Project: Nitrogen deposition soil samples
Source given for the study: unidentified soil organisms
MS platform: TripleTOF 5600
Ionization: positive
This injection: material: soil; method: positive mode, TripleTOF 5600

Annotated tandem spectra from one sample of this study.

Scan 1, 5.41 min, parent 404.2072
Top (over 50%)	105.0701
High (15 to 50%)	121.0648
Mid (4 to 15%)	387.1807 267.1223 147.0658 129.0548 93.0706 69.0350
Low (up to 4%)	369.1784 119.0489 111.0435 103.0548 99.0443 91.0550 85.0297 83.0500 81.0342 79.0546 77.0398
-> Composition C22H30NO6+; not identified further. Estimated probability 1.00.
Annotated peaks: 93.0706 C7H9+; 105.0701 C8H9+; 121.0648 C8H9O+; 129.0548 C6H9O3+; 147.0658 C6H11O4+; 267.1223 C14H19O5+; 387.1807 C22H27O6+ loss of NH3

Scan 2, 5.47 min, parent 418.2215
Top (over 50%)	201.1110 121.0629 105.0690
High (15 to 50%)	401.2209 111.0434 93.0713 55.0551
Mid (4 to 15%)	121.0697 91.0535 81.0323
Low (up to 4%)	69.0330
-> C22H29N5NaO2+ fits the precursor and fragments; [M+Na]+ of C22H29N5O2. Structure not assigned.
Annotated peaks: 55.0551 C4H7+; 81.0323 C3H3N3+•; 91.0535 C7H7+; 105.0690 C8H9+; 111.0434 C6H7O2+; 121.0629 C6H10NaO+; 201.1110 C9H14N4Na+; 401.2209 C22H28N5NaO+•

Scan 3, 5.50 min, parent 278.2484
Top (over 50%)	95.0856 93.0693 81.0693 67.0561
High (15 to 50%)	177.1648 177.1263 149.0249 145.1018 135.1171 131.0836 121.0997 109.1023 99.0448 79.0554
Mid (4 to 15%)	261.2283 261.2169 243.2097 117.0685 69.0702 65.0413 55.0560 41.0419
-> Composition C18H32NO+; not identified further. Estimated probability 0.98.
Annotated peaks: 69.0702 C5H9+; 81.0693 C6H9+; 93.0693 C7H9+; 95.0856 C7H11+; 109.1023 C8H13+; 135.1171 C10H15+; 145.1018 C11H13+; 177.1263 C12H17O+; 177.1648 C13H21+; 243.2097 C18H27+ loss of H2O + NH3

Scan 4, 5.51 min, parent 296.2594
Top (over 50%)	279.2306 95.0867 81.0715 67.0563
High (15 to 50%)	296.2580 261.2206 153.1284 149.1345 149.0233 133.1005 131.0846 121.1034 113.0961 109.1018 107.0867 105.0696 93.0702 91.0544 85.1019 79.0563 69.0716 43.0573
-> Composition C18H34NO2+; not identified further. Estimated probability 0.99.
Annotated peaks: 85.1019 C6H13+; 91.0544 C7H7+; 93.0702 C7H9+; 95.0867 C7H11+; 105.0696 C8H9+; 107.0867 C8H11+; 109.1018 C8H13+; 113.0961 C7H13O+; 131.0846 C10H11+; 133.1005 C10H13+; 153.1284 C10H17O+; 261.2206 C18H29O+ loss of H2O + NH3; 279.2306 C18H31O2+ loss of NH3; 296.2580 precursor

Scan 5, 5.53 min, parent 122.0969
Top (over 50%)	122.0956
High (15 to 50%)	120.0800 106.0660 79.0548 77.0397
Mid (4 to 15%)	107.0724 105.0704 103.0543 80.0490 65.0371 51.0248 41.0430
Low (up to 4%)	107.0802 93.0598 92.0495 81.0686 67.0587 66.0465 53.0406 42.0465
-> Composition C8H12N+; not identified further. Class: Pyridines and derivatives. Estimated probability 1.00.
Annotated peaks: 77.0397 C6H5+ loss of C2H7N; 79.0548 C6H7+ loss of C2H5N; 80.0490 C5H6N+ loss of C3H6; 92.0495 C6H6N+ loss of C2H6; 105.0704 C8H9+ loss of NH3; 106.0660 C7H8N+ loss of CH4; 107.0724 C7H9N+•; 122.0956 precursor

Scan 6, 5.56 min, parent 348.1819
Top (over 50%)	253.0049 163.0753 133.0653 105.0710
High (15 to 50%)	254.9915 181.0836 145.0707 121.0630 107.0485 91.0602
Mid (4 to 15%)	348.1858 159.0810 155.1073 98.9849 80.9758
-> Composition C19H26NO5+; not identified further. Estimated probability 1.00.
Possible structures for C19H22O5 [M+NH4]+ (probability): OCC(O)COc1ccc(Cc2ccc(OCC3CO3)cc2)cc1 9%; OCC(O)COc1ccccc1Cc1ccccc1OCC1CO1 6%; OCC(O)COc1ccccc1Cc1ccc(OCC2CO2)cc1 5%; other 80%
Annotated peaks: 105.0710 C8H9+; 107.0485 C7H7O+; 133.0653 C9H9O+; 155.1073 C9H15O2+; 159.0810 C11H11O+; 163.0753 C10H11O2+

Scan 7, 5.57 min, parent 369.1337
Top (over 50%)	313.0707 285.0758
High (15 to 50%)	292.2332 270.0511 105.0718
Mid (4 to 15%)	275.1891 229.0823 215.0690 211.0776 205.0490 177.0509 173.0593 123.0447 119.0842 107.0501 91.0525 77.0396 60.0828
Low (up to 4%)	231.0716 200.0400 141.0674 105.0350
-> Likely formula C21H20O6 ([M+H]+, ion C21H21O6+). Estimated probability 0.93.
Possible structures for C21H20O6 [M+H]+ (probability): Glycycoumarin, COc1c(CC=C(C)C)c(O)cc2oc(=O)c(-c3ccc(O)cc3O)cc12 29%; Ebenfuran III, COc1cc2oc(-c3ccc(O)cc3O)c(C=O)c2c(O)c1CC=C(C)C 8%; COc1cc2oc(=O)c(-c3ccc(O)cc3O)cc2c(O)c1CC=C(C)C 5%; other 58%
Annotated peaks: 77.0396 C6H5+; 107.0501 C7H7O+; 123.0447 C7H7O2+; 173.0593 C11H9O2+; 205.0490 C11H9O4+; 215.0690 C13H11O3+; 270.0511 C15H10O5+•; 285.0758 C16H13O5+ loss of C5H8O; 313.0707 C17H13O6+ loss of C4H8

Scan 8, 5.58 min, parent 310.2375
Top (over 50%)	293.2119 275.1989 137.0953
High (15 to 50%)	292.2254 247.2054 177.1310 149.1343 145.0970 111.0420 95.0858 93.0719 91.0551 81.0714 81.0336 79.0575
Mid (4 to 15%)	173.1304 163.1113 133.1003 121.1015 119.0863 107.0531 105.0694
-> Composition C18H32NO3+; not identified further. Estimated probability 1.00.
Annotated peaks: 81.0336 C5H5O+; 91.0551 C7H7+; 95.0858 C7H11+; 105.0694 C8H9+; 119.0863 C9H11+; 121.1015 C9H13+; 133.1003 C10H13+; 137.0953 C9H13O+; 163.1113 C11H15O+; 247.2054 C17H27O+ loss of CH5NO2; 275.1989 C18H27O2+ loss of H2O + NH3; 292.2254 C18H30NO2+ loss of H2O; 293.2119 C18H29O3+ loss of NH3

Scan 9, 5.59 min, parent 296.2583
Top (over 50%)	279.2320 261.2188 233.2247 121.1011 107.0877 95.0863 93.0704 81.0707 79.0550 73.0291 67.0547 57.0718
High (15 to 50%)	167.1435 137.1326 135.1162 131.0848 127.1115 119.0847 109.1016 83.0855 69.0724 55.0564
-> Composition C18H34NO2+; not identified further. Estimated probability 0.99.
Annotated peaks: 67.0547 C5H7+; 73.0291 C3H5O2+; 79.0550 C6H7+; 81.0707 C6H9+; 83.0855 C6H11+; 93.0704 C7H9+; 95.0863 C7H11+; 109.1016 C8H13+; 119.0847 C9H11+; 121.1011 C9H13+; 127.1115 C8H15O+; 131.0848 C10H11+; 135.1162 C10H15+; 137.1326 C10H17+; 167.1435 C11H19O+; 279.2320 C18H31O2+ loss of NH3

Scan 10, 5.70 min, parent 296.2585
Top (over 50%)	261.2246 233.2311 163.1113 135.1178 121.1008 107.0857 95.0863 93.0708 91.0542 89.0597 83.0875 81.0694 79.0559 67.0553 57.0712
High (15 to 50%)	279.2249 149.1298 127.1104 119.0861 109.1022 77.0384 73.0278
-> Composition C18H34NO2+; not identified further. Estimated probability 0.98.
Annotated peaks: 67.0553 C5H7+; 73.0278 C3H5O2+; 77.0384 C6H5+; 81.0694 C6H9+; 91.0542 C7H7+; 93.0708 C7H9+; 95.0863 C7H11+; 107.0857 C8H11+; 109.1022 C8H13+; 119.0861 C9H11+; 121.1008 C9H13+; 135.1178 C10H15+

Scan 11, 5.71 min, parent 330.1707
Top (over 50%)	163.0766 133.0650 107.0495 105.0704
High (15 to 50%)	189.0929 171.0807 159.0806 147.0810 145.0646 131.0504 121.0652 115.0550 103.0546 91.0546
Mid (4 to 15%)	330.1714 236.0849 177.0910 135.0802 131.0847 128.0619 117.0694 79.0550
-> Tentative: 2,2`-{Methylenebis[(4,1-phenylene)oxymethylene]}bis(oxirane) (C19H20O4, [M+NH4]+), O1CC1COc1ccc(Cc2ccc(OCC3CO3)cc2)cc1, or a close isomer.
Annotated peaks: 79.0550 C6H7+; 91.0546 C7H7+; 103.0546 C8H7+; 107.0495 C7H7O+; 115.0550 C9H7+; 117.0694 C9H9+; 121.0652 C8H9O+; 133.0650 C9H9O+; 145.0646 C10H9O+; 147.0810 C10H11O+; 159.0806 C11H11O+; 171.0807 C12H11O+; 330.1714 precursor

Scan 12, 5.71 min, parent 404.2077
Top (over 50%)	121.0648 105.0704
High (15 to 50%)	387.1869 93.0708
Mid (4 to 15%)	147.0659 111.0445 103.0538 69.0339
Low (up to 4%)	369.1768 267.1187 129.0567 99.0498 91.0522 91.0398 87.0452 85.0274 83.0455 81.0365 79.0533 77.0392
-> Likely formula C22H26O6 ([M+NH4]+, ion C22H30NO6+). Estimated probability 0.96.
Possible structures for C22H26O6 [M+NH4]+ (probability): Cc1ccc(C2OC3COC(c4ccc(C)cc4)OC3C(C(O)CO)O2)cc1 47%; Cc1ccc(C2OCC(C(O)C(O)C3COC(c4ccc(C)cc4)O3)O2)cc1 9%; Cc1ccccc1C1OC2COC(c3ccccc3C)OC2C(C(O)CO)O1 4%; Cc1ccc(C2OCC(C3OC(c4ccc(C)cc4)OC3C(O)CO)O2)cc1 3%; other 37%
Annotated peaks: 69.0339 C4H5O+; 93.0708 C7H9+; 103.0538 C8H7+; 105.0704 C8H9+; 111.0445 C6H7O2+; 121.0648 C8H9O+; 147.0659 C6H11O4+

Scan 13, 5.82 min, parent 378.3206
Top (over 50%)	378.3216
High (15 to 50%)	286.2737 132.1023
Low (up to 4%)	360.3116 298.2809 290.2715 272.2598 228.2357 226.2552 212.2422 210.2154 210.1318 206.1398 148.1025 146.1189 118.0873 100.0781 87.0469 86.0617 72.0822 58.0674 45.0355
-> Composition C20H44NO5+; not identified further. Estimated probability 0.97.
Possible structures for C20H44NO5 [M]+ (probability): CCCCCCCCCCCC[N+](CCO)(CC(O)CO)CC(O)CO (in silico) 20%; other 80%
Annotated peaks: 132.1023 C6H14NO2+; 286.2737 C17H36NO2+ loss of C3H8O3; 360.3116 C20H42NO4+ loss of H2O; 378.3216 precursor

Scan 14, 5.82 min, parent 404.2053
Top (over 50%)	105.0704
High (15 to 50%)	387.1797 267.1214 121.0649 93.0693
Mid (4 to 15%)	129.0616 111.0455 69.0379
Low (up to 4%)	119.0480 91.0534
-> Likely formula C22H26O6 ([M+NH4]+, ion C22H30NO6+). Estimated probability 0.96.
Possible structures for C22H26O6 [M+NH4]+ (probability): Cc1ccc(C2OC3COC(c4ccc(C)cc4)OC3C(C(O)CO)O2)cc1 28%; Cc1cccc(C2OC3COC(c4cccc(C)c4)OC3C(C(O)CO)O2)c1 6%; Cc1ccccc1C1OC2COC(c3ccccc3C)OC2C(C(O)CO)O1 5%; Cc1ccc(C2OCC(C3OC(c4ccc(C)cc4)OC3C(O)CO)O2)cc1 4%; other 57%
Annotated peaks: 93.0693 C7H9+; 105.0704 C8H9+; 121.0649 C8H9O+; 267.1214 C14H19O5+; 387.1797 C22H27O6+ loss of NH3

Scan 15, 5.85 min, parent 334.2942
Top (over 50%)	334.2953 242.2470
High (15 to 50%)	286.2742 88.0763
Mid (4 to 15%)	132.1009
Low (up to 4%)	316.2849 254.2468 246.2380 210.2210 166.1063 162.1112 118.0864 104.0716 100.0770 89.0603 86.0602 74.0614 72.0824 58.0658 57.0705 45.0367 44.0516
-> Likely formula C18H39NO4 ([M+H]+, ion C18H40NO4+). Class: Organonitrogen compounds. Estimated probability 0.93.
Possible structures for C18H39NO4 [M+H]+ (probability): CCCCCCCCCCCC[N+]([O-])(CCO)CCOCCO (in silico) 12%; 3-[2,3-dihydroxypropyl(dodecyl)amino]propane-1,2-diol, CCCCCCCCCCCCN(CC(O)CO)CC(O)CO 11%; other 77%
Annotated peaks: 86.0602 C4H8NO+; 88.0763 C4H10NO+; 104.0716 C4H10NO2+; 132.1009 C6H14NO2+; 166.1063 C6H16NO4+; 242.2470 C15H32NO+ loss of C3H8O3; 286.2742 C17H36NO2+ loss of CH4O2; 316.2849 C18H38NO3+ loss of H2O; 334.2953 precursor

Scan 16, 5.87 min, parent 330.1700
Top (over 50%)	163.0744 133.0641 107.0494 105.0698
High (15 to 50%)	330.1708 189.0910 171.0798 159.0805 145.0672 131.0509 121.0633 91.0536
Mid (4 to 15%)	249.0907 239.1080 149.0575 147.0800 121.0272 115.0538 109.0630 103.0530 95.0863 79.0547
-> [M+NH4]+ of C19H20O4. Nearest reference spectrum 2,2`-{Methylenebis[(4,1-phenylene)oxymethylene]}bis(oxirane), c1cc(OCC2CO2)ccc1Cc1ccc(OCC2CO2)cc1; the fit is partial, so an isomer is as likely.
Annotated peaks: 79.0547 C6H7+; 91.0536 C7H7+; 107.0494 C7H7O+; 115.0538 C9H7+; 133.0641 C9H9O+; 147.0800 C10H11O+; 159.0805 C11H11O+; 163.0744 C10H11O2+; 171.0798 C12H11O+; 189.0910 C12H13O2+; 239.1080 C16H15O2+ loss of C3H9NO2; 249.0907 C17H13O2+ loss of C2H11NO2; 330.1708 precursor

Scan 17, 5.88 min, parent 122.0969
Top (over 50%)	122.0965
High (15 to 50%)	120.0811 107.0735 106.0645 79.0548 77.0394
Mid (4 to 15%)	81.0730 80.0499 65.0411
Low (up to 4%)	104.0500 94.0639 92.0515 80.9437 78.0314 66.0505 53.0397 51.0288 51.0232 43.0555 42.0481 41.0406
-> Composition C8H12N+; not identified further. Class: Pyridines and derivatives. Estimated probability 1.00.
Annotated peaks: 53.0397 C4H5+ loss of C4H7N; 77.0394 C6H5+ loss of C2H7N; 79.0548 C6H7+ loss of C2H5N; 80.0499 C5H6N+ loss of C3H6; 106.0645 C7H8N+ loss of CH4; 107.0735 C7H9N+•; 122.0965 precursor

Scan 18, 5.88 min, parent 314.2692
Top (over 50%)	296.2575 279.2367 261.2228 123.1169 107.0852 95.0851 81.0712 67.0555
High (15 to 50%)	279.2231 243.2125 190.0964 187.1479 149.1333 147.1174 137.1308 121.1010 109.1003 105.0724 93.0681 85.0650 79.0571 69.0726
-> Composition C18H36NO3+; not identified further. Estimated probability 1.00.
Annotated peaks: 85.0650 C5H9O+; 95.0851 C7H11+; 107.0852 C8H11+; 109.1003 C8H13+; 121.1010 C9H13+; 123.1169 C9H15+; 147.1174 C11H15+; 149.1333 C11H17+; 243.2125 C18H27+ loss of H9NO3; 261.2228 C18H29O+ loss of 2 H2O + NH3; 296.2575 C18H34NO2+ loss of H2O

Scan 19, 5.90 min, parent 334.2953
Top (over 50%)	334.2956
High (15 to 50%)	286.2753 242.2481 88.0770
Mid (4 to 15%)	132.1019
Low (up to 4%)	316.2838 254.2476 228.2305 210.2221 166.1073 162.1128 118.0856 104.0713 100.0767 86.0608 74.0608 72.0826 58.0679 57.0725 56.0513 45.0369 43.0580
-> Likely formula C18H39NO4 ([M+H]+, ion C18H40NO4+). Class: Organonitrogen compounds. Estimated probability 0.94.
Possible structures for C18H39NO4 [M+H]+ (probability): CCCCCCCCCCCC[N+]([O-])(CCO)CCOCCO (in silico) 12%; 3-[2,3-dihydroxypropyl(dodecyl)amino]propane-1,2-diol, CCCCCCCCCCCCN(CC(O)CO)CC(O)CO 11%; other 77%
Annotated peaks: 104.0713 C4H10NO2+; 132.1019 C6H14NO2+; 162.1128 C7H16NO3+; 166.1073 C6H16NO4+; 242.2481 C15H32NO+ loss of C3H8O3; 286.2753 C17H36NO2+ loss of CH4O2; 316.2838 C18H38NO3+ loss of H2O; 334.2956 precursor

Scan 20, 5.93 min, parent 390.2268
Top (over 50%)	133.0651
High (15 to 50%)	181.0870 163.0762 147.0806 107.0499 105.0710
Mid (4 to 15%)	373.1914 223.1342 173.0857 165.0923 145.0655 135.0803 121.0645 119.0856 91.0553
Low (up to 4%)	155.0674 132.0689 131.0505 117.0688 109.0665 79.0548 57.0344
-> Composition C22H32NO5+; not identified further. Estimated probability 0.99.
Annotated peaks: 91.0553 C7H7+; 105.0710 C8H9+; 107.0499 C7H7O+; 119.0856 C9H11+; 121.0645 C8H9O+; 133.0651 C9H9O+; 135.0803 C9H11O+; 145.0655 C10H9O+; 147.0806 C10H11O+; 163.0762 C10H11O2+; 165.0923 C10H13O2+; 181.0870 C10H13O3+; 223.1342 C13H19O3+

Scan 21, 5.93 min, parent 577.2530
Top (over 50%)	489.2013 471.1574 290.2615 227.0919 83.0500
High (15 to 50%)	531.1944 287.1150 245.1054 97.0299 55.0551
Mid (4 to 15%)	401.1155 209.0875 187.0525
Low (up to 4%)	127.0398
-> Level 4: C33H34F2N2O5 | [M+H]+.
Annotated peaks: 55.0551 C4H7+; 83.0500 C5H7O+; 97.0299 C2H6FO3+; 209.0875 C11H11F2N2+; 227.0919 C11H15O5+; 401.1155 C23H17N2O5+; 471.1574 C29H24FO5+; 489.2013 C29H27F2N2O3+ loss of C4H8O2; 531.1944 C32H29F2O5+ loss of CH6N2

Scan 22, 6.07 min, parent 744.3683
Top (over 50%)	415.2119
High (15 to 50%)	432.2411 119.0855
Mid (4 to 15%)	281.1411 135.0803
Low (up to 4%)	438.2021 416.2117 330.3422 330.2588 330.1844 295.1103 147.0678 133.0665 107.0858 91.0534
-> Best formula C40H47F2N7O5 as [M+H]+; not identified further.
Annotated peaks: 119.0855 C9H11+; 135.0803 C9H11O+

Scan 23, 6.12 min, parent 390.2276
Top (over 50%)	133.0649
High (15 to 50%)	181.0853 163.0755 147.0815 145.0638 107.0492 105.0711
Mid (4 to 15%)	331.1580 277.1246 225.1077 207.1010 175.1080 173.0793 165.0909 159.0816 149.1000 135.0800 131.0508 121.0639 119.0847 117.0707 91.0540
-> Composition C22H32NO5+; not identified further. Estimated probability 0.99.
Annotated peaks: 91.0540 C7H7+; 107.0492 C7H7O+; 117.0707 C9H9+; 119.0847 C9H11+; 121.0639 C8H9O+; 133.0649 C9H9O+; 135.0800 C9H11O+; 145.0638 C10H9O+; 147.0815 C10H11O+; 159.0816 C11H11O+; 163.0755 C10H11O2+; 165.0909 C10H13O2+; 181.0853 C10H13O3+; 207.1010 C12H15O3+

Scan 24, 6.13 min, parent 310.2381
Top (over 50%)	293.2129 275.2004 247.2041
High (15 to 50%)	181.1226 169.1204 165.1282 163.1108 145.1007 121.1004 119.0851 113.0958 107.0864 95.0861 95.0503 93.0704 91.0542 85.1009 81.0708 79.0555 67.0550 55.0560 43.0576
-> Composition C18H32NO3+; not identified further. Estimated probability 0.99.
Annotated peaks: 67.0550 C5H7+; 81.0708 C6H9+; 85.1009 C6H13+; 91.0542 C7H7+; 93.0704 C7H9+; 95.0503 C6H7O+; 95.0861 C7H11+; 107.0864 C8H11+; 113.0958 C7H13O+; 119.0851 C9H11+; 121.1004 C9H13+; 145.1007 C11H13+; 163.1108 C11H15O+; 165.1282 C11H17O+; 181.1226 C11H17O2+; 247.2041 C17H27O+ loss of CH5NO2; 275.2004 C18H27O2+ loss of H2O + NH3; 293.2129 C18H29O3+ loss of NH3

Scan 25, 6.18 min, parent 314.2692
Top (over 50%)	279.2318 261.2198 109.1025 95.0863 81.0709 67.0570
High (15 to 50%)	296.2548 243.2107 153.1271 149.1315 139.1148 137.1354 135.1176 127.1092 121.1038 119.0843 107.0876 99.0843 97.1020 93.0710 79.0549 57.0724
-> Composition C18H36NO3+; not identified further. Estimated probability 1.00.
Annotated peaks: 79.0549 C6H7+; 81.0709 C6H9+; 93.0710 C7H9+; 95.0863 C7H11+; 97.1020 C7H13+; 135.1176 C10H15+; 149.1315 C11H17+; 153.1271 C10H17O+; 243.2107 C18H27+ loss of H9NO3; 261.2198 C18H29O+ loss of 2 H2O + NH3; 279.2318 C18H31O2+ loss of H2O + NH3
